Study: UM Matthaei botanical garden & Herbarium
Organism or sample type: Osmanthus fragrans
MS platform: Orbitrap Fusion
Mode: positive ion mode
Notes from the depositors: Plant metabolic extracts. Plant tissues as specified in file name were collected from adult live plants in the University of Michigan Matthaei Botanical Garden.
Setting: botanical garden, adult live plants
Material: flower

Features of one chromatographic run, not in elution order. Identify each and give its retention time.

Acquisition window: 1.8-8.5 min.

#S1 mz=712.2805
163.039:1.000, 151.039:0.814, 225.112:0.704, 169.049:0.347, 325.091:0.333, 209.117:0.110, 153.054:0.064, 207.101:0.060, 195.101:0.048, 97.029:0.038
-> C33H46NO16+; most likely C33H42O16 as [M+NH4]+. No structure assigned. Confidence 0.95. Eluted at 328 s.
Peaks:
  m/z 325.091 C15H17O8+
  m/z 225.112 C12H17O4+
  m/z 209.117 C12H17O3+
  m/z 207.101 C12H15O3+
  m/z 195.101 C11H15O3+
  m/z 169.049 C8H9O4+
  m/z 163.039 C9H7O3+
  m/z 153.054 C8H9O3+
  m/z 151.039 C8H7O3+

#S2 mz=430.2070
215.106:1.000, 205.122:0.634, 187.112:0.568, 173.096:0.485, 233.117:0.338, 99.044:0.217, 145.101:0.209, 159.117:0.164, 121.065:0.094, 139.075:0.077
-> C20H32NO9+; most likely C20H28O9 as [M+NH4]+. No structure assigned. Confidence 0.98. Eluted at 320 s.
Peaks:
  m/z 233.117 C14H17O3+
  m/z 215.106 C14H15O2+
  m/z 205.122 C13H17O2+
  m/z 187.112 C13H15O+
  m/z 173.096 C12H13O+
  m/z 159.117 C12H15+
  m/z 145.101 C11H13+
  m/z 139.075 C8H11O2+
  m/z 121.065 C8H9O+
  m/z 99.044 C5H7O2+

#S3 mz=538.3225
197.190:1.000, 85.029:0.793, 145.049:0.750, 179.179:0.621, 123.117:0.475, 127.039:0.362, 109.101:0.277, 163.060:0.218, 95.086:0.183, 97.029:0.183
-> C25H48NO11+; most likely C25H44O11 as [M+NH4]+. No structure assigned. Class: Fatty Acyls. Confidence 0.99. Eluted at 358 s.
Peaks:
  m/z 197.190 C13H25O+
  m/z 179.179 C13H23+
  m/z 163.060 C6H11O5+
  m/z 145.049 C6H9O4+
  m/z 127.039 C6H7O3+
  m/z 123.117 C9H15+
  m/z 109.101 C8H13+
  m/z 97.029 C5H5O2+
  m/z 95.086 C7H11+
  m/z 85.029 C4H5O2+

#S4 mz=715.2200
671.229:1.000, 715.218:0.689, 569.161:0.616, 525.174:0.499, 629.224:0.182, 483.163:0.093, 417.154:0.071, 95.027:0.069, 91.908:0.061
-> C33H40NaO16+; most likely C33H40O16 as [M+Na]+. No structure assigned. Confidence 0.93. Eluted at 350 s.
Peaks:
  m/z 715.218 C33H40NaO16+ (precursor)
  m/z 671.229 C32H40NaO14+ loss of CO2
  m/z 629.224 C32H37O13+ loss of CH3NaO3
  m/z 569.161 C27H30NaO12+
  m/z 417.154 C22H25O8+

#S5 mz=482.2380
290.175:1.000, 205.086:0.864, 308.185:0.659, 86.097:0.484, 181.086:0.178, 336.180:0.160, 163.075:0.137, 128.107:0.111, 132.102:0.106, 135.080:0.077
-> The ion is C24H36NO9+. Class: Carboxylic acids and derivatives. Confidence 0.99. Eluted at 339 s.
Peaks:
  m/z 336.180 C18H26NO5+
  m/z 308.185 C17H26NO4+
  m/z 290.175 C17H24NO3+
  m/z 205.086 C12H13O3+
  m/z 181.086 C10H13O3+
  m/z 163.075 C10H11O2+
  m/z 135.080 C9H11O+
  m/z 132.102 C6H14NO2+
  m/z 128.107 C7H14NO+
  m/z 86.097 C5H12N+

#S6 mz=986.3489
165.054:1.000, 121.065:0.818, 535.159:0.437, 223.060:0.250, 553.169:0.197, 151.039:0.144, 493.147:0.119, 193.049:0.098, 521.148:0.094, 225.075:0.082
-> C44H60NO24+; most likely C44H56O24 as [M+NH4]+. No structure assigned. Confidence 0.91. Eluted at 334 s.
Peaks:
  m/z 553.169 C29H29O11+
  m/z 493.147 C27H25O9+
  m/z 225.075 C11H13O5+
  m/z 223.060 C11H11O5+
  m/z 193.049 C10H9O4+
  m/z 165.054 C9H9O3+
  m/z 151.039 C8H7O3+
  m/z 121.065 C8H9O+

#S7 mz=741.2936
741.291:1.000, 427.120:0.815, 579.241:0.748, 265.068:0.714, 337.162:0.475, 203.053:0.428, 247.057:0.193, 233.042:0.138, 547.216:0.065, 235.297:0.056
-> C33H50NaO17+; most likely C33H50O17 as [M+Na]+. No structure assigned. Class: Prenol lipids. Confidence 0.98. Eluted at 311 s.
Peaks:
  m/z 741.291 C33H50NaO17+ (precursor)
  m/z 579.241 C27H40NaO12+
  m/z 547.216 C26H36NaO11+
  m/z 427.120 C17H24NaO11+
  m/z 337.162 C16H26NaO6+
  m/z 265.068 C11H14NaO6+
  m/z 247.057 C11H12NaO5+
  m/z 233.042 C10H10NaO5+
  m/z 203.053 C6H12NaO6+
Candidates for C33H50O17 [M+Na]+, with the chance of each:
  CC=C1C(OC2OC(CO)C(O)C(O)C2O)OC=C(C(=O)OC)C1CC(=O)OCC=C(C)CCC=C(C)COC1OC(CO)C(O)C(O)C1O (in silico), p=11%
  other, p=89%

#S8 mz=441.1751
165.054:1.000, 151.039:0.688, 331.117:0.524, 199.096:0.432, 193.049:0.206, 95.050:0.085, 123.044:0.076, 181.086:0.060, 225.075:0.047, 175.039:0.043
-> The ion is C21H29O10+. This ion alone may not settle the call. Confidence 0.92. Eluted at 316 s.
Peaks:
  m/z 331.117 C18H19O6+
  m/z 225.075 C11H13O5+
  m/z 199.096 C10H15O4+
  m/z 193.049 C10H9O4+
  m/z 181.086 C10H13O3+
  m/z 175.039 C10H7O3+
  m/z 165.054 C9H9O3+
  m/z 151.039 C8H7O3+
  m/z 123.044 C7H7O2+
  m/z 95.050 C6H7O+

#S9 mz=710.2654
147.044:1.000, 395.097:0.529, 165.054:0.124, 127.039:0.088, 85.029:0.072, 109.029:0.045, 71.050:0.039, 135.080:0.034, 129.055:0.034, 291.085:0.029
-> C33H44NO16+; most likely C33H40O16 as [M+NH4]+. No structure assigned. Class: Cinnamic acids and derivatives. Confidence 0.99. Eluted at 350 s.
Peaks:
  m/z 395.097 C18H19O10+
  m/z 165.054 C9H9O3+
  m/z 147.044 C9H7O2+
  m/z 127.039 C6H7O3+
  m/z 109.029 C6H5O2+
  m/z 85.029 C4H5O2+

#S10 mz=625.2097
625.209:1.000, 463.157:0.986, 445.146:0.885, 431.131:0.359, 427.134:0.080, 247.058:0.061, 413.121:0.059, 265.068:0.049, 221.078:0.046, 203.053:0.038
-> C27H38NaO15+; most likely C27H38O15 as [M+Na]+. No structure assigned. Class: Prenol lipids. Confidence 0.99. Eluted at 315 s.
Peaks:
  m/z 625.209 C27H38NaO15+ (precursor)
  m/z 463.157 C21H28NaO10+
  m/z 445.146 C21H26NaO9+
  m/z 431.131 C20H24NaO9+
  m/z 413.121 C20H22NaO8+
  m/z 265.068 C11H14NaO6+
  m/z 247.058 C11H12NaO5+
  m/z 221.078 C10H14NaO4+
Candidates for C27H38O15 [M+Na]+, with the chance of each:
  CC=C1C(OC2OC(CO)C(O)C(O)C2O)OC=C(C(=O)OC)C1CC(=O)OCC(C(=O)O)C1CCC(C)C1C(=O)O, p=32%
  other, p=68%

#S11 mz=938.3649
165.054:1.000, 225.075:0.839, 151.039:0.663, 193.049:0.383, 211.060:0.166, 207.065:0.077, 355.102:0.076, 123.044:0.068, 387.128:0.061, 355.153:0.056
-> C44H60NO21+; most likely C44H56O21 as [M+NH4]+. No structure assigned. Class: Saccharolipids. Confidence 0.95. Eluted at 346 s.
Peaks:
  m/z 387.128 C17H23O10+
  m/z 355.153 C21H23O5+
  m/z 355.102 C16H19O9+
  m/z 225.075 C11H13O5+
  m/z 211.060 C10H11O5+
  m/z 207.065 C11H11O4+
  m/z 193.049 C10H9O4+
  m/z 165.054 C9H9O3+
  m/z 151.039 C8H7O3+
  m/z 123.044 C7H7O2+
Candidates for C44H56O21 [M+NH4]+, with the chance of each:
  CC=C1C(OC2OC(CO)C(O)C(O)C2O)OC=C(C(=O)OC)C1CC(=O)OCC1OC(Oc2ccc(C3OCC4C(c5ccc(OC)c(OC)c5)OCC34)cc2OC)C(O)C(O)C1O (in silico), p=22%
  other, p=78%

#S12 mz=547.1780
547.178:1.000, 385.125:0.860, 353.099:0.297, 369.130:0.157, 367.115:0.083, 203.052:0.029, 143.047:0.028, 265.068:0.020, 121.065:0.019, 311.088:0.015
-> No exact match. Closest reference: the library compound, COC(=O)C1=COC(OC2OC(CO)C(O)C(O)C2O)C(=CCOC(=O)C=Cc2ccccc2)C1CC(=O)OCCc1ccc(O)cc1 ([M+Na]+ 693.2154), shifted by -146.0368 (-C9H6O2). Ion C25H32NaO12+, neutral C25H32O12. The scaffold is a hypothesis. Eluted at 322 s.
Peaks:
  m/z 547.178 C25H32NaO12+ (precursor)
  m/z 385.125 C19H22NaO7+
  m/z 369.130 C19H22NaO6+
  m/z 367.115 C19H20NaO6+
  m/z 353.099 C18H18NaO6+
  m/z 265.068 C11H14NaO6+
  m/z 143.047 C8H8NaO+
  m/z 121.065 C8H9O+

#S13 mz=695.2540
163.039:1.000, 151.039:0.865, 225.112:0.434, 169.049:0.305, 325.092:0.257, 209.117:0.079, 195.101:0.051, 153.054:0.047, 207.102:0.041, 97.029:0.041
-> Best ion formula, uncertain: C33H43O16+. Confidence 0.73. Eluted at 329 s.
Peaks:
  m/z 325.092 C15H17O8+
  m/z 225.112 C12H17O4+
  m/z 209.117 C12H17O3+
  m/z 207.102 C12H15O3+
  m/z 195.101 C11H15O3+
  m/z 169.049 C8H9O4+
  m/z 163.039 C9H7O3+
  m/z 153.054 C8H9O3+
  m/z 151.039 C8H7O3+
  m/z 97.029 C5H5O2+

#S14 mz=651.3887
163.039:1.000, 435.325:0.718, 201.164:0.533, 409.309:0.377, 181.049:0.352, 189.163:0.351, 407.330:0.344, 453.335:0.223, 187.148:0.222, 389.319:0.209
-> C39H55O8+; most likely C39H54O8 as [M+H]+. No structure assigned. Confidence 0.97. Eluted at 465 s.
Peaks:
  m/z 453.335 C30H45O3+
  m/z 435.325 C30H43O2+
  m/z 409.309 C28H41O2+
  m/z 407.330 C29H43O+
  m/z 201.164 C15H21+
  m/z 189.163 C14H21+
  m/z 187.148 C14H19+
  m/z 181.049 C9H9O4+
  m/z 163.039 C9H7O3+

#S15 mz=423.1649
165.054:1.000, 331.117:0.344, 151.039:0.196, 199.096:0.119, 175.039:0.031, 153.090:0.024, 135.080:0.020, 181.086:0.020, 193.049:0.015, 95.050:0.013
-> The ion is C21H27O9+. Class: Prenol lipids. Confidence 0.94. Eluted at 315 s.
Peaks:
  m/z 331.117 C18H19O6+ loss of C3H8O3
  m/z 199.096 C10H15O4+
  m/z 165.054 C9H9O3+
  m/z 151.039 C8H7O3+

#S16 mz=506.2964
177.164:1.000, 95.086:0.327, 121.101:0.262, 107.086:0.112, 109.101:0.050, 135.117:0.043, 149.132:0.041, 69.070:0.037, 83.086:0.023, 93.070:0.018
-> C24H44NO10+; most likely C24H40O10 as [M+NH4]+. No structure assigned. Confidence 0.97. Eluted at 363 s.
Peaks:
  m/z 177.164 C13H21+
  m/z 149.132 C11H17+
  m/z 135.117 C10H15+
  m/z 121.101 C9H13+
  m/z 109.101 C8H13+
  m/z 107.086 C8H11+
  m/z 95.086 C7H11+
Candidates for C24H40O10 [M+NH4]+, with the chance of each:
  alpha-Ionol O-[arabinosyl-(1->6)-glucoside], CC1=CCCC(C)(C)C1C=CC(C)OC1OC(COC2OC(CO)C(O)C2O)C(O)C(O)C1O, p=23%
  CC1=C(C=CC(C)OC2OC(COC3OCC(O)C(O)C3O)C(O)C(O)C2O)C(C)(C)CCC1 (in silico), p=12%
  other, p=65%

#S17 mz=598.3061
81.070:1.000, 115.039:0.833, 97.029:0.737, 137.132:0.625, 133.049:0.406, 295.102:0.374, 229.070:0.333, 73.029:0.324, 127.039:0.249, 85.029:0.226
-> C26H48NO14+; most likely C26H44O14 as [M+NH4]+. No structure assigned. Class: Prenol lipids. Confidence 0.99. Eluted at 331 s.
Peaks:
  m/z 295.102 C11H19O9+
  m/z 229.070 C10H13O6+
  m/z 137.132 C10H17+
  m/z 133.049 C5H9O4+
  m/z 127.039 C6H7O3+
  m/z 115.039 C5H7O3+
  m/z 97.029 C5H5O2+
  m/z 85.029 C4H5O2+
  m/z 81.070 C6H9+
  m/z 73.029 C3H5O2+

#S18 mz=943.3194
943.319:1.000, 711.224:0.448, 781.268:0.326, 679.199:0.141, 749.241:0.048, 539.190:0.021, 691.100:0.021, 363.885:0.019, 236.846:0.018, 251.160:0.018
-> C44H56NaO21+; most likely C44H56O21 as [M+Na]+. No structure assigned. Class: Saccharolipids. This ion alone may not settle the call. Confidence 0.90. Eluted at 346 s.
Peaks:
  m/z 943.319 C44H56NaO21+ (precursor)
  m/z 781.268 C38H46NaO16+
  m/z 749.241 C37H42NaO15+
  m/z 711.224 C34H40NaO15+
  m/z 679.199 C33H36NaO14+
  m/z 539.190 C29H31O10+

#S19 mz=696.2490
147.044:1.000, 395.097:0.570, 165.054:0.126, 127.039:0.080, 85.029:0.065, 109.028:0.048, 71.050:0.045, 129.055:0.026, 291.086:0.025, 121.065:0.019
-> C32H42NO16+; most likely C32H38O16 as [M+NH4]+. No structure assigned. Class: Cinnamic acids and derivatives. Confidence 0.99. Eluted at 309 s.
Peaks:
  m/z 395.097 C18H19O10+
  m/z 165.054 C9H9O3+
  m/z 147.044 C9H7O2+
  m/z 127.039 C6H7O3+
  m/z 109.028 C6H5O2+
  m/z 85.029 C4H5O2+
  m/z 71.050 C4H7O+
